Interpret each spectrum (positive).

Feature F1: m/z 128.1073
strong (>30%): 128.107 [precursor]
medium (5-30%): 58.029 [C2H4NO+] 69.070 [C5H9+] 83.086 [C6H11+] 97.065 [C6H9O+]
weak (<5%): 55.055 [C4H7+] 71.086 [C5H11+] 83.050 [C5H7O+] 86.097 [C5H12N+] 86.993
-> Composition C7H14NO+; not identified further. It comes off at 149 s.

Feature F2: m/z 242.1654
strong (>30%): 84.081 [C5H10N+] 215.155 [C14H19N2+]
medium (5-30%): 70.066 [C4H8N+] 72.081 [C4H10N+] 82.065 [C5H8N+] 83.061 [C4H7N2+] 86.097 [C5H12N+] 109.076 [C6H9N2+] 146.097 [C10H12N+] 147.104 242.166 [precursor]
weak (<5%): 85.084 97.065 98.060 143.118 174.129 215.134 216.157 225.140 226.122
-> Best ion formula, uncertain: C15H20N3+. It comes off at 150 s.

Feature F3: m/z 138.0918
strong (>30%): 55.055 [C4H7+] 67.055 [C5H7+] 69.034 [C4H5O+] 69.070 [C5H9+] 70.065 [C4H8N+] 81.070 [C6H9+] 83.086 [C6H11+] 96.081 [C6H10N+] 97.065 [C6H9O+] 98.060 [C5H8NO+] 98.097 99.055 112.076 [C6H10NO+] 112.112 122.060 [C7H8NO+]
medium (5-30%): 58.029 [C2H4NO+] 95.086 [C7H11+]
-> Composition C8H12NO+; not identified further. It comes off at 150 s.

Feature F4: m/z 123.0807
strong (>30%): 123.081 [precursor]
weak (<5%): 67.055 [C5H7+] 79.018 [C5H3O+] 81.070 [C6H9+] 94.066 95.086 [C7H11+] 102.007 107.073
-> Likely formula C8H10O ([M+H]+, ion C8H11O+). It comes off at 151 s.

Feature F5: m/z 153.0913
strong (>30%): 69.045 82.065 93.070 [C7H9+] 108.081 111.081 [C7H11O+]
medium (5-30%): 58.066 59.073 80.050 83.049 [C5H7O+] 95.049 [C6H7O+] 97.040 97.076 107.086 [C8H11+] 108.044 110.096 111.055 124.063 124.076 125.072 125.096 [C8H13O+] 125.107 130.017 135.081 [C9H11O+] 135.092 136.076 141.957
-> Composition C9H13O2+; not identified further. It comes off at 151 s.

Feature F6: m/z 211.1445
strong (>30%): 70.066 [C4H8N+] 72.081 [C4H10N+] 83.049 [C5H7O+] 86.097 [C5H12N+] 149.060 211.145 [precursor]
medium (5-30%): 59.050 [C3H7O+] 84.081 [C5H10N+] 98.060 [C5H8NO+] 105.034 [C7H5O+] 110.060 [C6H8NO+] 111.092 [C6H11N2+] 112.076 [C6H10NO+] 115.087 [C5H11N2O+] 123.117 [C9H15+] 129.102 [C6H13N2O+] 140.071 [C7H10NO2+] 151.112 [C10H15O+] 152.107 [C9H14NO+] 153.102 [C8H13N2O+] 155.081 [C7H11N2O2+] 164.107 [C10H14NO+] 165.102 [C9H13N2O+] 166.086 [C9H12NO2+] 166.123 [C10H16NO+] 183.149 [C10H19N2O+] 193.099 193.135 [C11H17N2O+] 193.171 194.118 [C11H16NO2+]
weak (<5%): 109.065 [C7H9O+] 127.088 137.097 [C9H13O+] 151.123 [C9H15N2+] 155.117 [C8H15N2O+] 192.103
-> Likely formula C11H18N2O2 ([M+H]+, ion C11H19N2O2+). It comes off at 152 s.

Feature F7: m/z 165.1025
strong (>30%): 165.103 [precursor]
medium (5-30%): 80.050 [C5H6N+] 120.081 [C8H10N+] 136.076 [C8H10NO+] 137.107 [C8H13N2+] 148.076 [C9H10NO+]
weak (<5%): 55.055 [C4H7+] 56.050 [C3H6N+] 68.050 [C4H6N+] 70.065 [C4H8N+] 91.047 91.054 [C7H7+] 93.070 [C7H9+] 94.029 [C5H4NO+] 94.065 [C6H8N+] 95.086 [C7H11+] 98.060 [C5H8NO+] 105.070 [C8H9+] 106.065 [C7H8N+] 108.081 [C7H10N+] 109.076 [C6H9N2+] 109.083 110.084 118.065 [C8H8N+] 119.086 122.096 [C8H12N+] 123.081 [C8H11O+] 123.092 [C7H11N2+] 124.076 [C7H10NO+] 134.060 [C8H8NO+] 137.080 137.098 138.092 [C8H12NO+] 147.081 147.092 [C9H11N2+] 148.112
-> Composition C9H13N2O+; not identified further. It comes off at 152 s.

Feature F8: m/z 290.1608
strong (>30%): 127.076 [C7H11O2+] 169.086 [C9H13O3+]
medium (5-30%): 70.066 101.060 [C5H9O2+] 109.065 [C7H9O+] 111.044 [C6H7O2+] 121.102 [C9H13+] 123.081 [C8H11O+] 139.112 [C9H15O+] 157.122 [C9H17O2+] 167.107 [C10H15O2+] 227.129 [C12H19O4+] 237.112 [C13H17O4+]
weak (<5%): 84.081 98.997 115.076 115.087 123.117 [C9H15+] 165.104 170.089 185.117 [C10H17O3+] 209.119 219.103 255.122 258.298 271.843 272.138 272.177
-> Likely formula C13H20O6 ([M+NH4]+, ion C13H24NO6+). It comes off at 153 s.
Possible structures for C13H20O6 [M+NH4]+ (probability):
6,8-dioxotridecanedioic acid, O=C(O)CCCCC(=O)CC(=O)CCCCC(=O)O (0.05)
CCC1CC(=O)OC(C)CC(=O)OC(C)CC(=O)O1 (0.03)
CC(C)(CC(=O)CC(=O)CC(C)(C)C(=O)O)C(=O)O (in silico) (0.03)
other (0.89)

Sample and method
Source: Homo sapiens
Instrument: Q Exactive
Material: tooth crown (enamel and dentin)
Treatment: hydrogen peroxide bleaching
Method: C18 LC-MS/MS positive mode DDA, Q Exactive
Study: phase 3 300 human teeth samples
